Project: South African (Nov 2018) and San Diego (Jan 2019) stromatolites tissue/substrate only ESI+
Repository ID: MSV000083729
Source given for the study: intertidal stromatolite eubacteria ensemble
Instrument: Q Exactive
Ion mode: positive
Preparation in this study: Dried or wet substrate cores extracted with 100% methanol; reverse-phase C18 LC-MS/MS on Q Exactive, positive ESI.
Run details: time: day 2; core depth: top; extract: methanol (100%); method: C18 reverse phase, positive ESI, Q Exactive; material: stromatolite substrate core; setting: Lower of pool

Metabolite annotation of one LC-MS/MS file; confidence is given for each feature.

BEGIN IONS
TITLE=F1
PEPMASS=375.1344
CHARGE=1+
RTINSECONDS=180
94.982 10
167.954 12
215.100 13
289.098 242 C18H13N2O2+ (loss of C4H6O2)
301.134 104 C20H17N2O+ (loss of C2H2O3)
313.133 130 C21H17N2O+ (loss of CH2O3)
314.117 22 C21H16NO2+ (loss of CH3NO2)
329.130 25 C21H17N2O2+ (loss of CH2O2)
357.123 208 C22H17N2O3+ (loss of H2O)
375.134 999 precursor
END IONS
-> Likely formula C22H18N2O4 ([M+H]+, ion C22H19N2O4+).

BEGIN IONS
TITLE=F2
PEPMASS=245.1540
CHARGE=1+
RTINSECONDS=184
117.070 180 C9H9+
129.070 343 C10H9+
131.086 185 C10H11+
143.086 296 C11H11+
145.101 206 C11H13+
147.081 148 C10H11O+ (loss of C6H10O)
157.101 357 C12H13+ (loss of C4H8O2)
183.117 175 C14H15+ (loss of C2H6O2)
185.097 169 C13H13O+ (loss of C3H8O)
185.132 750 C14H17+ (loss of C2H4O2)
199.148 261 C15H19+ (loss of CH2O2)
209.132 146 C16H17+ (loss of 2 H2O)
227.143 368 C16H19O+ (loss of H2O)
245.153 999 precursor
END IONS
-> Composition C16H21O2+; not identified further.

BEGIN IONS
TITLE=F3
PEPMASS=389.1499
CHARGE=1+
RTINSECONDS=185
82.065 7
234.092 11 C16H12NO+
272.107 18 C19H14NO+
274.086 18 C18H12NO2+
289.097 228 C18H13N2O2+
290.081 77 C18H12NO3+ (loss of C5H9NO)
300.102 14 C20H14NO2+ (loss of C3H7NO2)
315.148 32 C21H19N2O+ (loss of C2H2O3)
327.149 18 C22H19N2O+ (loss of CH2O3)
343.144 42 C22H19N2O2+ (loss of CH2O2)
371.139 104 C23H19N2O3+ (loss of H2O)
389.150 999 precursor
END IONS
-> Composition C23H21N2O4+; not identified further.

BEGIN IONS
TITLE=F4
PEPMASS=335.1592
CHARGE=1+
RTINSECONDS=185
229.134 104 C14H17N2O+
243.113 141 C14H15N2O2+ (loss of C3H8O3)
257.128 999 C15H17N2O2+ (loss of C2H6O3)
259.145 56 C15H19N2O2+ (loss of C2H4O3)
285.123 739 C16H17N2O3+ (loss of CH6O2)
303.134 552 C16H19N2O4+ (loss of CH4O)
END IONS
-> Likely formula C17H22N2O5 ([M+H]+, ion C17H23N2O5+).

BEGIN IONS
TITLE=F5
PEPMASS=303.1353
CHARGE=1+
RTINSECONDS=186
93.070 32
109.101 31
121.101 39
132.081 30
135.116 31
159.092 308 C10H11N2+
212.107 36
215.080 34
229.097 60 C13H13N2O2+ (loss of C3H6O2)
229.134 146 C14H17N2O+ (loss of C2H2O3)
242.103 41
243.113 239 C14H15N2O2+ (loss of C2H4O2)
257.128 932 C15H17N2O2+ (loss of CH2O2)
285.124 999 C16H17N2O3+ (loss of H2O)
END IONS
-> Likely formula C16H18N2O4 ([M+H]+, ion C16H19N2O4+).
Candidates for C16H18N2O4 [M+H]+, with the chance of each: 38% C=CC1=C(C)C(=CC2=C(C)C(CCC(=O)O)C(=O)N2)NC1=O; 35% C=CC1=C(C)C(=O)NC1=CC1=C(C)C(CCC(=O)O)C(=O)N1; 27% none of these

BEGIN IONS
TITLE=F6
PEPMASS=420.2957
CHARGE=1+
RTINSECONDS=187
144.102 99 C7H14NO2+
236.149 826 C10H22NO5+
402.285 370 C21H40NO6+ (loss of H2O)
420.296 999 precursor
END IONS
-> Ion C21H42NO7+; neutral C21H41NO7, RDBE 2; structure open.

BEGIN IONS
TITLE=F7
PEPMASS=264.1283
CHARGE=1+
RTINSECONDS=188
196.065 999 C7H10N5S+ (loss of C5H8)
208.065 171 C8H10N5S+ (loss of C4H8)
264.128 989 precursor
END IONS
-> Likely formula C12H17N5S ([M+H]+, ion C12H18N5S+).
Candidates for C12H17N5S [M+H]+, with the chance of each: 13% CSc1nc(NCC=C(C)C)c2ncn(C)c2n1; 6% CSc1nc(NCC=C(C)C)c2c(ncn2C)n1; 81% none of these

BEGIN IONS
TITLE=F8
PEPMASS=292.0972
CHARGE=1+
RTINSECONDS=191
107.049 999 C7H7O+
158.060 77 C10H8NO+
186.055 972 C11H8NO2+
236.107 30
274.087 131 C18H12NO2+ (loss of H2O)
292.097 359 precursor
END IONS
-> Likely formula C18H13NO3 ([M+H]+, ion C18H14NO3+).

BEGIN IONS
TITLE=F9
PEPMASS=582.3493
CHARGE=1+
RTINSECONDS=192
75.044 157 C3H7O2+
81.070 112 C6H9+
85.028 593 C4H5O2+
91.039 483 C3H7O3+
93.055 999 C3H9O3+
97.029 230 C5H5O2+
127.039 316 C6H7O3+
145.049 555 C6H9O4+
149.096 114 C10H13O+
163.060 959 C6H11O5+
195.138 122 C12H19O2+
255.107 315 C9H19O8+
275.201 582 C18H27O2+
293.211 200 C18H29O3+
END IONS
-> Likely formula C27H48O12 ([M+NH4]+, ion C27H52NO12+).

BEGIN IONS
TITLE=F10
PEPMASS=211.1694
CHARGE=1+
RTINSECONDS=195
81.070 153 C6H9+
83.049 111 C5H7O+
95.086 292 C7H11+
107.086 188 C8H11+
109.101 999 C8H13+
119.086 260
121.101 113 C9H13+ (loss of C4H10O2)
123.117 123 C9H15+ (loss of C4H8O2)
133.101 247 C10H13+ (loss of C3H10O2)
135.117 871 C10H15+ (loss of C3H8O2)
137.096 217 C9H13O+ (loss of C4H10O)
151.148 139 C11H19+ (loss of C2H4O2)
175.148 295 C13H19+ (loss of 2 H2O)
193.159 235 C13H21O+ (loss of H2O)
END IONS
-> Composition C13H23O2+; not identified further.

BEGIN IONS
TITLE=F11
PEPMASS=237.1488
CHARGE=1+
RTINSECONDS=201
99.044 38 C5H7O2+
107.086 31 C8H11+
121.065 42 C8H9O+
131.086 31 C10H11+
135.080 34 C9H11O+
137.060 35 C8H9O2+
139.076 26 C8H11O2+ (loss of C6H10O)
159.117 194 C12H15+ (loss of C2H6O3)
163.076 75 C10H11O2+ (loss of C4H10O)
177.128 61 C12H17O+ (loss of C2H4O2)
181.086 115 C10H13O3+ (loss of C4H8)
201.127 26 C14H17O+ (loss of 2 H2O)
219.138 87 C14H19O2+ (loss of H2O)
237.149 999 precursor
END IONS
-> Composition C14H21O3+; not identified further.

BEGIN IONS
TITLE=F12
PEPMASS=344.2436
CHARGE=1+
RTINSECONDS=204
79.054 337 C6H7+
81.070 357 C6H9+
93.070 265 C7H9+
107.085 255 C8H11+
119.086 309 C9H11+
121.101 999 C9H13+
131.086 284 C10H11+
133.101 393 C10H13+
147.117 372 C11H15+
149.096 250 C10H13O+
157.101 435 C12H13+
175.112 588 C12H15O+
193.122 416
273.185 495 C18H25O2+ (loss of H9NO3)
END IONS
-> Likely formula C18H30O5 ([M+NH4]+, ion C18H34NO5+).
